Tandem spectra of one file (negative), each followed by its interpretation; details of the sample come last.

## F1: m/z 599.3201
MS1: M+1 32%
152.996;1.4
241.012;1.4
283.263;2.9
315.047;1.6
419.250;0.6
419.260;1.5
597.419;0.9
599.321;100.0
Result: lysophosphatidylinositol; LPI 18:0; C27H53O12P; [M-H]-. RT 3.9 min. Collision energy 30.
Peak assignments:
152.996: C3H6O5P-
241.012: C6H10O8P-
283.263: C18H35O2-
599.321: precursor

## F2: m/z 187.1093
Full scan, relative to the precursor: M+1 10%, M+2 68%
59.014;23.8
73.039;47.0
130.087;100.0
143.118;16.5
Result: Likely formula C8H16N2O3 ([M-H]-, ion C8H15N2O3-). (p = 0.91). RT 4.5 min. Collision energy 30.
Possible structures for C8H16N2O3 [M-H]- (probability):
Gly-Leu, CC(C)CC(NC(=O)CN)C(=O)O 16%
Gly-Ile, CCC(C)C(NC(=O)CN)C(=O)O 5%
not listed 79%
Peak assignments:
59.014: C2H3O2-
130.087: C6H12NO2- (C2H3NO lost)
143.118: C7H15N2O- (CO2 lost)

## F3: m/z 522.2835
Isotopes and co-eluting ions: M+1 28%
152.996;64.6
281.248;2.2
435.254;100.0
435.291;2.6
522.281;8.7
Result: [M-H]- of LPS 18:1, C24H46NO9P. (p = 0.91). RT 3.8 min. Collision energy 30.
Peak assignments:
152.996: C3H6O5P-
435.254: C21H40O7P- (C3H5NO2 lost)
522.281: precursor

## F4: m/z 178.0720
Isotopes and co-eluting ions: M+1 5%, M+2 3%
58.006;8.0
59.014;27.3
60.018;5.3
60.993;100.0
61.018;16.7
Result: Composition C6H12NO5-; not identified further. (p = 0.99). RT 4.3 min. Collision energy 30.
Peak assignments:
59.014: C2H3O2-
60.993: CHO3-

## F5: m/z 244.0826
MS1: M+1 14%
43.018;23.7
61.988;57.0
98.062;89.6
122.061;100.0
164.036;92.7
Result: Composition C10H14NO6-; not identified further. (p = 0.95). RT 4.2 min. Collision energy 30.
Peak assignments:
43.018: C2H3O-
122.061: C7H8NO-
164.036: C8H6NO3- (C2H8O3 lost)

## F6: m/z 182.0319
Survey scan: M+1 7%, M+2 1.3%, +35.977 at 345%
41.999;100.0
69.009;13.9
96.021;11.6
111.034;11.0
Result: Likely formula C5H5N5O3 ([M-H]-, ion C5H4N5O3-). (p = 0.99). RT 4.6 min. Collision energy 30.
Possible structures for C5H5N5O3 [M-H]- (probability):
Spiroiminodihydantoin, NC1=NC2(NC(=O)NC2=O)C(=O)N1 23%
5-amino-3,7-dihydropurine-2,6,8-trione, NC12NC(=O)N=C1NC(=O)NC2=O 12%
2-amino-4-hydroxy-1,9-dihydropurine-6,8-dione, NC1=NC2(O)NC(=O)N=C2C(=O)N1 5%
not listed 60%
Peak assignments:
41.999: CNO-
69.009: C2HN2O-
96.021: C3H2N3O- (C2H2N2O2 lost)

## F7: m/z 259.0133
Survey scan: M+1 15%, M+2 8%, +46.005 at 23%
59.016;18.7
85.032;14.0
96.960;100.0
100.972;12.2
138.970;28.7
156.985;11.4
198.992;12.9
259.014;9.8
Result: Composition C6H11O9S-; not identified further. Class: Organooxygen compounds. (p = 1.00). RT 4.5 min. Collision energy 30.
Peak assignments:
96.960: HO4S-
138.970: C2H3O5S-
198.992: C4H7O7S- (C2H4O2 lost)
259.014: precursor

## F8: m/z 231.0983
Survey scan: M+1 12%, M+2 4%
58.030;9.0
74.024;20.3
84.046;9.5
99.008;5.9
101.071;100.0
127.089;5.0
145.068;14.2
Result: Best ion formula, uncertain: C9H15N2O5-. Class: Carboxylic acids and derivatives. (p = 0.69). RT 4.4 min. Collision energy 30.
Peak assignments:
58.030: C2H4NO-
74.024: C2H4NO2-
84.046: C4H6NO-
99.008: C4H3O3-
101.071: C4H9N2O-

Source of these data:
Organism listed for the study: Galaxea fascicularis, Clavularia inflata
Mass spectrometer: ABI Sciex 6600 TripleTOF
Study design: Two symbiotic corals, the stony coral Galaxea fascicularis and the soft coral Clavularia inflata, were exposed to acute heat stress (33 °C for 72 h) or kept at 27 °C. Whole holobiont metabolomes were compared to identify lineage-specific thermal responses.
This injection: treatment: control (27 °C); method: HILIC, negative mode; material: whole coral holobiont; time: 72 h
Data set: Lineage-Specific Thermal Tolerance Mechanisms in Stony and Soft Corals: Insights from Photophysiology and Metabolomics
